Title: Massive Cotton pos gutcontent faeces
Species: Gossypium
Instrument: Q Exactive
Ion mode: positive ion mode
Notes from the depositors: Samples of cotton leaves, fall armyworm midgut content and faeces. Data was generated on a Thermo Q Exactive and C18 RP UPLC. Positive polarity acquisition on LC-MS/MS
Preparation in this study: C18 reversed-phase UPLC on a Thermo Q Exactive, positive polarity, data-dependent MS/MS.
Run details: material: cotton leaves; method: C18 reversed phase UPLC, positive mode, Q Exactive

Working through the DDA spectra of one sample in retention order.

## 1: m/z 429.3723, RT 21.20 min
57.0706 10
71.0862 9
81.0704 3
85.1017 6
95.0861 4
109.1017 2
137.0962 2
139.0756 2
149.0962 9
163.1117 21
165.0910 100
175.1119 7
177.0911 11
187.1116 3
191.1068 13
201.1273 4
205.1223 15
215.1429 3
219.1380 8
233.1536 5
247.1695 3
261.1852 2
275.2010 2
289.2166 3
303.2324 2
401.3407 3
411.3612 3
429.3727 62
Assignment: Composition C29H49O2+; not identified further. Class: Prenol lipids. Confidence 0.99.
Possible structures (probability): 0.12 Cc1c(C)c2c(c(C)c1O)C=CC(C)(CCCC(C)CCCC(C)CCCC(C)C)O2 as [M+H]+; 0.09 Tocopherylquinone, CC1=C(C)C(=O)C(CCC(C)(O)CCCC(C)CCCC(C)CCCC(C)C)=C(C)C1=O as [M+H-H2O]+; 0.04 Cc1c(C)c2c(c(C)c1O)CCC(C)(CCCC(C)CCCC(C)CCCC(C)(C)O)O2 as [M+H-H2O]+; 0.03 13-hydroxy-alpha-tocopherol, Cc1c(C)c2c(c(C)c1O)CCC(C)(CCCC(C)CCCC(C)CCCC(C)CO)O2 as [M+H-H2O]+; 0.72 other
Fragment ions: 57.0706 C4H9+; 71.0862 C5H11+; 85.1017 C6H13+; 149.0962 C10H13O+; 163.1117 C11H15O+; 165.0910 C10H13O2+; 175.1119 C12H15O+; 177.0911 C11H13O2+; 191.1068 C12H15O2+; 201.1273 C14H17O+; 205.1223 C13H17O2+; 219.1380 C14H19O2+; 233.1536 C15H21O2+; 429.3727 precursor

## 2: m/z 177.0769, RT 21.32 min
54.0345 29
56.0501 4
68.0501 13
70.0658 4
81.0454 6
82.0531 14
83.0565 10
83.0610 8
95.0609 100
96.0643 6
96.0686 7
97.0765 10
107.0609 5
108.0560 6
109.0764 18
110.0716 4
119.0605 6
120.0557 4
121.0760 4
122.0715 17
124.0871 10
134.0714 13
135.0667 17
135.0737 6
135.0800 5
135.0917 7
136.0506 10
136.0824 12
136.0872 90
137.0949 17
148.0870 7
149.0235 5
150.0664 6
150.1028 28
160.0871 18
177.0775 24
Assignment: Composition C8H9N4O+; not identified further. Confidence 0.93.
Fragment ions: 54.0345 C3H4N+; 56.0501 C3H6N+; 68.0501 C4H6N+; 81.0454 C4H5N2+ loss of C4H4N2O; 83.0610 C4H7N2+ loss of C4H2N2O; 95.0609 C5H7N2+ loss of C3H2N2O; 107.0609 C6H7N2+ loss of C2H2N2O; 108.0560 C5H6N3+ loss of C3H3NO; 109.0764 C6H9N2+ loss of C2N2O; 110.0716 C5H8N3+ loss of C3HNO; 119.0605 C7H7N2+ loss of CH2N2O; 120.0557 C6H6N3+ loss of C2H3NO; 121.0760 C7H9N2+ loss of CN2O; 122.0715 C6H8N3+ loss of C2HNO; 134.0714 C7H8N3+ loss of HNCO; 135.0667 C6H7N4+ loss of C2H2O; 136.0506 C6H6N3O+ loss of C2H3N; 150.0664 C7H8N3O+ loss of HCN; 177.0775 precursor

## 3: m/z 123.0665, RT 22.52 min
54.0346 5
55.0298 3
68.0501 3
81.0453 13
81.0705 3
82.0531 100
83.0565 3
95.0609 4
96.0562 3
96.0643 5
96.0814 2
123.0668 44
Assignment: Composition C5H7N4+; not identified further. Confidence 0.99.
Fragment ions: 54.0346 C3H4N+ loss of C2H3N3; 81.0453 C4H5N2+ loss of CH2N2; 123.0668 precursor

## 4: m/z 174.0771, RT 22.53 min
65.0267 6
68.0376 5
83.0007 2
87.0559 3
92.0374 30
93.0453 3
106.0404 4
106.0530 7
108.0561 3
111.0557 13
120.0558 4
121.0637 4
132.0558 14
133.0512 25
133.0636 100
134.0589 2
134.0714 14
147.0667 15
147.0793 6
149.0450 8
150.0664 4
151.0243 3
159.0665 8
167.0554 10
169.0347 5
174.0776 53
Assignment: Composition C8H8N5+; not identified further. Confidence 0.97.
Fragment ions: 92.0374 C5H4N2+•; 120.0558 C6H6N3+ loss of C2H2N2; 132.0558 C7H6N3+ loss of CH2N2; 133.0512 C6H5N4+ loss of C2H3N; 133.0636 C7H7N3+•; 134.0714 C7H8N3+ loss of CN2; 147.0667 C7H7N4+ loss of HCN; 174.0776 precursor

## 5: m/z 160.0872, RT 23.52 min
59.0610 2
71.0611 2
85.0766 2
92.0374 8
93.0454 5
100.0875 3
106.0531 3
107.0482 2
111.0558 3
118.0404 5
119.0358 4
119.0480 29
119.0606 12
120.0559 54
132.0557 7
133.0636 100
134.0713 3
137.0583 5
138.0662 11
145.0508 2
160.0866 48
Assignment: Composition C9H10N3+; not identified further. Confidence 0.95.
Fragment ions: 93.0454 C5H5N2+ loss of C4H5N; 118.0404 C6H4N3+ loss of C3H6; 119.0480 C6H5N3+•; 119.0606 C7H7N2+ loss of C2H3N; 120.0559 C6H6N3+ loss of C3H4; 132.0557 C7H6N3+ loss of C2H4; 133.0636 C7H7N3+•; 160.0866 precursor
